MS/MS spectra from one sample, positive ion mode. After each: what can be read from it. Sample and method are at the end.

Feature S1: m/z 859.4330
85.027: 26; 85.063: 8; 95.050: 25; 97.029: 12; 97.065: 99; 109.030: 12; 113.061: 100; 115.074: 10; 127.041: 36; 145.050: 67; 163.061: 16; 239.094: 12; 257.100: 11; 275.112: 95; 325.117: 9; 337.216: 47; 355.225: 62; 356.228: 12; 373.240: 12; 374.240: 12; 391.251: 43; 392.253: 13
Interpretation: Ion C42H67O18+, likely [M+H]+ of C42H66O18; structure open. RT 153 s.
Structure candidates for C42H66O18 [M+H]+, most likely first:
COC1CC(OC2CCC3(C)C(CCC4C3CCC3(C)C(C5=CC(=O)OC5)C(O)CC43O)C2)OC(C)C1OC1OC(COC2OC(CO)C(O)C(O)C2O)C(O)C(O)C1O 0.25
COC1CC(OC2CCC3(C)C(CCC4(O)C3CCC3(C)C(C5=CC(=O)OC5)CCC34O)C2)OC(C)C1OC1OC(COC2OC(CO)C(O)C(O)C2O)C(O)C(O)C1O 0.12
COC1CC(OC2CCC3(C)C(CCC(=O)C3CCC3(C)C(O)CCC3C3=CC(=O)OC3)C2)OC(C)C1OC1OC(COC2OC(CO)C(O)C(O)C2O)C(O)C(O)C1O 0.05
not listed 0.58

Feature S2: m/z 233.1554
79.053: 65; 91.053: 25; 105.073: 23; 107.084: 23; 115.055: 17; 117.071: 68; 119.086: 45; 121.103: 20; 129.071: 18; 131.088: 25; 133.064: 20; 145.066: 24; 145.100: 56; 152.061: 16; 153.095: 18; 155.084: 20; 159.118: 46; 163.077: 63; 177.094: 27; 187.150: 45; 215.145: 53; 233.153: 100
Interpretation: Composition C15H21O2+; not identified further. RT 229 s.

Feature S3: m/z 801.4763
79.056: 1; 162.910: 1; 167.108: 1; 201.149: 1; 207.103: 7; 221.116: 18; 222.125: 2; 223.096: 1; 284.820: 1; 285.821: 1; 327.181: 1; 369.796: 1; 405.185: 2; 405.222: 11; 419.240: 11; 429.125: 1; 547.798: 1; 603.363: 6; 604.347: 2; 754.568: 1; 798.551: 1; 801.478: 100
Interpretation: Ion C43H70NaO12+, likely [M+Na]+ of C43H70O12; structure open. RT 322 s.
Structure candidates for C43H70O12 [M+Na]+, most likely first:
Trinactin, CCC1CC2CCC(O2)C(C)C(=O)OC(CC)CC2CCC(O2)C(C)C(=O)OC(CC)CC2CCC(O2)C(C)C(=O)OC(C)CC2CCC(O2)C(C)C(=O)O1 0.30
CCC1CC2CCC(O2)C(C)C(=O)OC(C)CC2CCC(O2)C(C)C(=O)OC(C(C)C)CC2CCC(O2)C(C)C(=O)OC(C)CC2CCC(O2)C(C)C(=O)O1 0.25
CCC1CC2CCC(O2)C(C)C(=O)OC(C)CC2CCC(O2)C(C)C(=O)OC(C)CC2CCC(O2)C(C)C(=O)OC(C(C)C)CC2CCC(O2)C(C)C(=O)O1 (in silico) 0.04
not listed 0.41

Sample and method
Instrument: Maxis II HD Bruker q-TOF
Run type: standard
Dataset: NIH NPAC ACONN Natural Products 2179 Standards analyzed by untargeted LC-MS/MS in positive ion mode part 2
